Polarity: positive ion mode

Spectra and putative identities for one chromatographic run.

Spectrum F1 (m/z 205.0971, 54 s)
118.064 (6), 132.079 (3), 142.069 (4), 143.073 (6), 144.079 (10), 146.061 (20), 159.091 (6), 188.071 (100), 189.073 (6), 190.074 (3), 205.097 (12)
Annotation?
Putatively Tryptophan (C11H12N2O2, [M+H]+): c1[nH]c2ccccc2c1CC(N)C(=O)O The spectrum does not separate it from O=C(O)CNCc1c[nH]c2ccccc12.
Peak formulas, by exact mass: m/z 118.064 C8H8N+; m/z 146.061 C9H8NO+; m/z 159.091 C10H11N2+; m/z 188.071 C11H10NO2+; m/z 205.097 C11H13N2O2+ precursor

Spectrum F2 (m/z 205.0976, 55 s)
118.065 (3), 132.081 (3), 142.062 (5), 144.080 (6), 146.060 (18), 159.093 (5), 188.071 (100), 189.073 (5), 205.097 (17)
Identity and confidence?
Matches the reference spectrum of Tryptophan. Formula C11H12N2O2, ion [M+H]+, structure NC(Cc1c[nH]c2ccccc12)C(=O)O. Alternative with the same formula: O=C(O)CNCc1c[nH]c2ccccc12. Class: Organoheterocyclic compounds > Indoles and derivatives.
Peak formulas, by exact mass: m/z 118.065 C8H8N+; m/z 132.081 C9H10N+; m/z 144.080 C10H10N+; m/z 146.060 C9H8NO+; m/z 188.071 C11H10NO2+; m/z 205.097 C11H13N2O2+ precursor

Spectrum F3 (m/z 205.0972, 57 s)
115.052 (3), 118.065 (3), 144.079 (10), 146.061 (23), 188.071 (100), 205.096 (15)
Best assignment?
Neutral formula C11H12N2O2 ([M+H]+); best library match Tryptophan, SMILES NC(Cc1c[nH]c2ccccc12)C(=O)O. The isomer O=C(O)CNCc1c[nH]c2ccccc12 fits about as well. Class: Indoles and derivatives.
Peak formulas, by exact mass: m/z 118.065 C8H8N+; m/z 188.071 C11H10NO2+; m/z 205.096 C11H13N2O2+ precursor

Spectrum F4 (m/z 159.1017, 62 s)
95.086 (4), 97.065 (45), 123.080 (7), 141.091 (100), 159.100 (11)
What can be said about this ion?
Likely formula C8H14O3 ([M+H]+, ion C8H15O3+). Confidence 0.99.
Chance of each structure for C8H14O3 [M+H]+: 7-keto-n-caprylic acid, CC(=O)CCCCCC(=O)O (0.10); other (0.90)
Peak formulas, by exact mass: m/z 97.065 C6H9O+; m/z 123.080 C8H11O+; m/z 141.091 C8H13O2+; m/z 159.100 C8H15O3+ precursor

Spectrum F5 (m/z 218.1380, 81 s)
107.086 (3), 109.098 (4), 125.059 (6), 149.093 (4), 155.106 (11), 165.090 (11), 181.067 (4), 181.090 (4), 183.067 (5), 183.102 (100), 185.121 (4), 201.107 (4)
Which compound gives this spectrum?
Likely formula C10H16O4 ([M+NH4]+, ion C10H20NO4+). Confidence 0.95.
Chance of each structure for C10H16O4 [M+NH4]+: 6,9-dioxo-decanoic acid, CC(=O)CCC(=O)CCCCC(=O)O (0.06); 2-[1-(carboxymethyl)cyclohexyl]acetic acid, O=C(O)CC1(CC(=O)O)CCCCC1 (0.04); CC12CCC3(C)C(C)(OOC3(C)O1)O2 (0.04); other (0.86)
Peak formulas, by exact mass: m/z 125.059 C7H9O2+; m/z 155.106 C9H15O2+; m/z 165.090 C10H13O2+; m/z 183.102 C10H15O3+

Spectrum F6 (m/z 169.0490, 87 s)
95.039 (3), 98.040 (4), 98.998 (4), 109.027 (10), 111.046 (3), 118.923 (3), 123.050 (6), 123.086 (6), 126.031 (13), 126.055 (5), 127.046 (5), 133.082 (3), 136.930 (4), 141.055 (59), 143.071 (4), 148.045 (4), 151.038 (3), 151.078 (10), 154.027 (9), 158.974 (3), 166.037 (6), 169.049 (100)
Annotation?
Likely formula C8H8O4 ([M+H]+, ion C8H9O4+). Confidence 0.94.
Chance of each structure for C8H8O4 [M+H]+: 2,6-Dimethoxyquinone, COC1=CC(=O)C=C(OC)C1=O (0.39); 3-methoxy-6-methylcyclohex-5-ene-1,2,4-trione, COC1C(=O)C=C(C)C(=O)C1=O (0.06); other (0.55)
Peak formulas, by exact mass: m/z 126.031 C6H6O3+•; m/z 141.055 C7H9O3+; m/z 169.049 C8H9O4+ precursor

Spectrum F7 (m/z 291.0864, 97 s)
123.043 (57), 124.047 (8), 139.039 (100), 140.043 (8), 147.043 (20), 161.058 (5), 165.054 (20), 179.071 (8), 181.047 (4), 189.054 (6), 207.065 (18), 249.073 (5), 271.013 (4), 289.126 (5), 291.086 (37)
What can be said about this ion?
C15H14O6, seen as [M+H]+. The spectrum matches epicatechin, Oc1cc(O)c2c(c1)OC(c1ccc(O)c(O)c1)C(O)C2 (MSI level 2). The spectrum does not separate it from 3`,4,4`,5,7-Pentahydroxyflavan (Oc1cc(O)c2c(c1)OC(c1ccc(O)c(O)c1)CC2O).
Peak formulas, by exact mass: m/z 139.039 C7H7O3+; m/z 147.043 C9H7O2+; m/z 165.054 C9H9O3+; m/z 179.071 C10H11O3+; m/z 189.054 C11H9O3+; m/z 207.065 C11H11O4+; m/z 291.086 C15H15O6+ precursor

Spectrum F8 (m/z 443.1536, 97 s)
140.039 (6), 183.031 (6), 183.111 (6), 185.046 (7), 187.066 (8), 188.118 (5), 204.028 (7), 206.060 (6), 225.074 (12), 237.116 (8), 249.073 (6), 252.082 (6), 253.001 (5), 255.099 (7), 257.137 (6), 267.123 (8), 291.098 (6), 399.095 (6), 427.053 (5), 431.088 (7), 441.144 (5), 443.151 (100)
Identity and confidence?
No annotation.

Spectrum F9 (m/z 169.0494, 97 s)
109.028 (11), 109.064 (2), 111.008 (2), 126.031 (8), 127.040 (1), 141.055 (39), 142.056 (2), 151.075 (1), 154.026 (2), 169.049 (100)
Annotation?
Ion formula C8H9O4+; adduct and structure open. Confidence 1.00.
Peak formulas, by exact mass: m/z 109.028 C6H5O2+; m/z 111.008 C5H3O3+; m/z 126.031 C6H6O3+•; m/z 141.055 C7H9O3+; m/z 169.049 C8H9O4+ precursor

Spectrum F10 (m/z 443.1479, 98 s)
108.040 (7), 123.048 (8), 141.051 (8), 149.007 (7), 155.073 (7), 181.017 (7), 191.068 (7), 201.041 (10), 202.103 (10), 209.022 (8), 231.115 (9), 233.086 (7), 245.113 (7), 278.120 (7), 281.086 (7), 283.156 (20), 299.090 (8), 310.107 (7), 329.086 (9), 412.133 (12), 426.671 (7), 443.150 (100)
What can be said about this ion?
No confident match or formula.

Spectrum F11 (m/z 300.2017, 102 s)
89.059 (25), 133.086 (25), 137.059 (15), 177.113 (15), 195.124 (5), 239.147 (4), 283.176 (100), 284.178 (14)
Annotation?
C12H26O7, seen as [M+NH4]+; assigned to Hexaethylene glycol, OCCOCCOCCOCCOCCOCCO. Likely class: Organooxygen compounds. Confidence 0.94.
Chance of each structure for C12H26O7 [M+NH4]+: Hexaethylene glycol, OCCOCCOCCOCCOCCOCCO (0.94); other (0.06)
Peak formulas, by exact mass: m/z 89.059 C4H9O2+ from *CCOCCO; m/z 133.086 C6H13O3+ from *CCOCCOCCO; m/z 137.059 C8H9O2+; m/z 283.176 C12H27O7+

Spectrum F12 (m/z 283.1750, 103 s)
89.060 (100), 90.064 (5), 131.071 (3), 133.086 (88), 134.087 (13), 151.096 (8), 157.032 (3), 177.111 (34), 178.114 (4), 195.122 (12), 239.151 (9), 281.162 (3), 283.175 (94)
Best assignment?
[M+H]+ of C12H26O7. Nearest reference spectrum Hexaethylene glycol, OCCOCCOCCOCCOCCOCCO; the fit is partial, so an isomer is as likely. May be an in-source fragment of F11.
Peak formulas, by exact mass: m/z 89.060 C4H9O2+; m/z 133.086 C6H13O3+; m/z 151.096 C6H15O4+; m/z 195.122 C8H19O5+; m/z 283.175 C12H27O7+ precursor

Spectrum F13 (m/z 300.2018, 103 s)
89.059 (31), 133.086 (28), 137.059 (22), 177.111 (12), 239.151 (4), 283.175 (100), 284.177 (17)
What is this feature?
C12H26O7, seen as [M+NH4]+; assigned to Hexaethylene glycol, OCCOCCOCCOCCOCCOCCO. Likely class: Organooxygen compounds. Confidence 0.94.
Chance of each structure for C12H26O7 [M+NH4]+: Hexaethylene glycol, OCCOCCOCCOCCOCCOCCO (0.94); other (0.06)
Peak formulas, by exact mass: m/z 89.059 C4H9O2+ from *CCOCCO; m/z 133.086 C6H13O3+ from *CCOCCOCCO; m/z 137.059 C8H9O2+; m/z 283.175 C12H27O7+

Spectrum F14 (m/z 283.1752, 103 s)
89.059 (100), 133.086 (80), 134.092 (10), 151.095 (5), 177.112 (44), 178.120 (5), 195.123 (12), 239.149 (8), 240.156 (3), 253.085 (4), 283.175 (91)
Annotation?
[M+H]+ of Hexaethylene glycol (C12H26O7); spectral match. C(COCCOCCOCCOCCO)OCCO. Compound class: Organic oxygen compounds / Organooxygen compounds. Possibly an in-source product of F11.
Peak formulas, by exact mass: m/z 89.059 C4H9O2+ from *CCOCCO; m/z 133.086 C6H13O3+ from *CCOCCOCCO; m/z 239.149 C10H23O6+; m/z 283.175 C12H27O7+ precursor

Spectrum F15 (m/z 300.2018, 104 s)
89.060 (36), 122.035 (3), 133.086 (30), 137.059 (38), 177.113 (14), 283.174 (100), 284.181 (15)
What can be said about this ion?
C12H26O7, seen as [M+NH4]+; assigned to Hexaethylene glycol, OCCOCCOCCOCCOCCOCCO. Likely class: Organooxygen compounds. Confidence 0.92.
Chance of each structure for C12H26O7 [M+NH4]+: Hexaethylene glycol, OCCOCCOCCOCCOCCOCCO (0.92); other (0.08)
Peak formulas, by exact mass: m/z 89.060 C4H9O2+ from *CCOCCO; m/z 133.086 C6H13O3+ from *CCOCCOCCO; m/z 137.059 C8H9O2+; m/z 283.174 C12H27O7+

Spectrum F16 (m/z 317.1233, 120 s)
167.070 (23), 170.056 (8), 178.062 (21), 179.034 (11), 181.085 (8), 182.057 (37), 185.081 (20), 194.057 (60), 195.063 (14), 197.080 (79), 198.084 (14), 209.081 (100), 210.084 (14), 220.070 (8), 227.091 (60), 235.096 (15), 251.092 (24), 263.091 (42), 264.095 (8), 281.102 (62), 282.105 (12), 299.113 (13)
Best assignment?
Ion formula C14H21O8+; adduct and structure open. Possibly formed in the source. Confidence 1.00.
Peak formulas, by exact mass: m/z 167.070 C9H11O3+; m/z 178.062 C10H10O3+•; m/z 181.085 C10H13O3+; m/z 182.057 C9H10O4+•; m/z 185.081 C9H13O4+; m/z 194.057 C10H10O4+•; m/z 197.080 C10H13O4+; m/z 209.081 C11H13O4+; m/z 227.091 C11H15O5+; m/z 235.096 C13H15O4+; m/z 251.092 C13H15O5+; m/z 263.091 C14H15O5+; m/z 281.102 C14H17O6+; m/z 299.113 C14H19O7+

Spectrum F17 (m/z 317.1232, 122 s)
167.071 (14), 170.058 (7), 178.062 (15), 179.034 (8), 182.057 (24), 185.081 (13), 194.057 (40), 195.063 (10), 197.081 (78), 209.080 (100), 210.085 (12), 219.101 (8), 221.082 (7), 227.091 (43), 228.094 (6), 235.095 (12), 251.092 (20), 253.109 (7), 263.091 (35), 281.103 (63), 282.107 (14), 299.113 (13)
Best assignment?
Ion formula C14H21O8+; adduct and structure open. Possibly formed in the source. Confidence 1.00.
Peak formulas, by exact mass: m/z 178.062 C10H10O3+•; m/z 182.057 C9H10O4+•; m/z 185.081 C9H13O4+; m/z 194.057 C10H10O4+•; m/z 197.081 C10H13O4+; m/z 209.080 C11H13O4+; m/z 219.101 C13H15O3+; m/z 227.091 C11H15O5+; m/z 235.095 C13H15O4+; m/z 251.092 C13H15O5+; m/z 263.091 C14H15O5+; m/z 299.113 C14H19O7+

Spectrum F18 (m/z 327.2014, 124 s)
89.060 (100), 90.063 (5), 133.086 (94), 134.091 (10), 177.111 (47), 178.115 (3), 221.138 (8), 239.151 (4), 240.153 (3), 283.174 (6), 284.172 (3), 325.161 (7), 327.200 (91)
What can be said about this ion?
C14H30O8, seen as [M+H]+; assigned to heptaethylene glycol, OCCOCCOCCOCCOCCOCCOCCO. Likely class: Organooxygen compounds. Confidence 0.95.
Chance of each structure for C14H30O8 [M+H]+: heptaethylene glycol, OCCOCCOCCOCCOCCOCCOCCO (0.95); other (0.05)
Peak formulas, by exact mass: m/z 89.060 C4H9O2+ from *CCOCCO; m/z 133.086 C6H13O3+ from *CCOCCOCCO; m/z 221.138 C10H21O5+ from *CCOCCOCCOCCOCCO; m/z 283.174 C12H27O7+; m/z 327.200 C14H31O8+ precursor

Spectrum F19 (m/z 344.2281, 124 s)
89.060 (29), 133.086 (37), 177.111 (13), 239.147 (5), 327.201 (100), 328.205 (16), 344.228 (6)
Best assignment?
C14H30O8, seen as [M+NH4]+; assigned to heptaethylene glycol, OCCOCCOCCOCCOCCOCCOCCO. Confidence 0.97.
Chance of each structure for C14H30O8 [M+NH4]+: heptaethylene glycol, OCCOCCOCCOCCOCCOCCOCCO (0.97); other (0.03)
Peak formulas, by exact mass: m/z 89.060 C4H9O2+ from *CCOCCO; m/z 133.086 C6H13O3+ from *CCOCCOCCO; m/z 239.147 C10H23O6+ from *OCCOCCOCCOCCOCCO; m/z 327.201 C14H31O8+; m/z 344.228 C14H34NO8+ precursor

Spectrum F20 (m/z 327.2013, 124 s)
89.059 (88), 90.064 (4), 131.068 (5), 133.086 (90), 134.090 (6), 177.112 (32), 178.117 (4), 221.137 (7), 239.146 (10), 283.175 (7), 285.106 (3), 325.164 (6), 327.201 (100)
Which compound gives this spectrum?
C14H30O8, seen as [M+H]+; assigned to heptaethylene glycol, OCCOCCOCCOCCOCCOCCOCCO. Likely class: Organooxygen compounds. Confidence 0.95.
Chance of each structure for C14H30O8 [M+H]+: heptaethylene glycol, OCCOCCOCCOCCOCCOCCOCCO (0.95); other (0.05)
Peak formulas, by exact mass: m/z 89.059 C4H9O2+ from *CCOCCO; m/z 133.086 C6H13O3+ from *CCOCCOCCO; m/z 221.137 C10H21O5+ from *CCOCCOCCOCCOCCO; m/z 283.175 C12H27O7+; m/z 327.201 C14H31O8+ precursor

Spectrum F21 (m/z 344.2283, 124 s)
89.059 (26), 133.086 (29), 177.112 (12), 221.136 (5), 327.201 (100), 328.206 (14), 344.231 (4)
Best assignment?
C14H30O8, seen as [M+NH4]+; assigned to heptaethylene glycol, OCCOCCOCCOCCOCCOCCOCCO. Likely class: Organooxygen compounds. Confidence 0.97.
Chance of each structure for C14H30O8 [M+NH4]+: heptaethylene glycol, OCCOCCOCCOCCOCCOCCOCCO (0.97); other (0.03)
Peak formulas, by exact mass: m/z 89.059 C4H9O2+ from *CCOCCO; m/z 133.086 C6H13O3+ from *CCOCCOCCO; m/z 327.201 C14H31O8+; m/z 344.231 C14H34NO8+ precursor

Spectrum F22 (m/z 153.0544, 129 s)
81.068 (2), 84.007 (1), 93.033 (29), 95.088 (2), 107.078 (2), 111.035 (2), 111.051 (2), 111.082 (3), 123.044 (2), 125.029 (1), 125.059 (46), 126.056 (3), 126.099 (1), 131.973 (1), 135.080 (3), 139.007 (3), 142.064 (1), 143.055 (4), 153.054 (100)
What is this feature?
Likely formula C8H8O3 ([M+H]+, ion C8H9O3+). Confidence 0.92.
Chance of each structure for C8H8O3 [M+H]+: Vanillin, COc1cc(C=O)ccc1O (0.29); 5-methoxy-4-oxocyclohexa-1,5-diene-1-carbaldehyde, COC1=CC(C=O)=CCC1=O (0.07); 4-methoxy-3-methylcyclohexa-3,5-diene-1,2-dione, COC1=C(C)C(=O)C(=O)C=C1 (0.03); other (0.61)
Peak formulas, by exact mass: m/z 93.033 C6H5O+; m/z 125.059 C7H9O2+; m/z 153.054 C8H9O3+ precursor

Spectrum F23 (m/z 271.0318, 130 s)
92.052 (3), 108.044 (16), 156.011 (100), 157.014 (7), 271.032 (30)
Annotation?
[M+H]+, C9H10N4O2S2, Cc1nnc(NS(=O)(=O)c2ccc(N)cc2)s1, sulfamethizole [level 2]. Compound class: Benzenoids > Benzene and substituted derivatives.
Peak formulas, by exact mass: m/z 108.044 C6H6NO+; m/z 156.011 C6H6NO2S+ from *S(=O)(=O)c1ccc(N)cc1; m/z 271.032 C9H11N4O2S2+ precursor

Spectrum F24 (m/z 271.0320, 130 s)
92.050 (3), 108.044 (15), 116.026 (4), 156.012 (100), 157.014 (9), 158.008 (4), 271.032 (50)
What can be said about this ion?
sulfamethizole, C9H10N4O2S2, [M+H]+, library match (level 2). SMILES Cc1nnc(NS(=O)(=O)c2ccc(N)cc2)s1 No standard was run, so an isomer is possible.
Peak formulas, by exact mass: m/z 92.050 C6H6N+ from *c1ccc(N)cc1; m/z 108.044 C6H6NO+; m/z 156.012 C6H6NO2S+ from *S(=O)(=O)c1ccc(N)cc1; m/z 158.008 C6H8NS2+; m/z 271.032 C9H11N4O2S2+ precursor

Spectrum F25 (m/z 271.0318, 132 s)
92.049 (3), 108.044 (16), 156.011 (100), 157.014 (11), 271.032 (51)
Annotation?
[M+H]+, C9H10N4O2S2, c1(C)nnc(NS(=O)(=O)c2ccc(N)cc2)s1, sulfamethizole [level 2].
Peak formulas, by exact mass: m/z 92.049 C6H6N+ from *c1ccc(N)cc1; m/z 108.044 C6H6NO+; m/z 156.011 C6H6NO2S+ from *S(=O)(=O)c1ccc(N)cc1; m/z 271.032 C9H11N4O2S2+ precursor
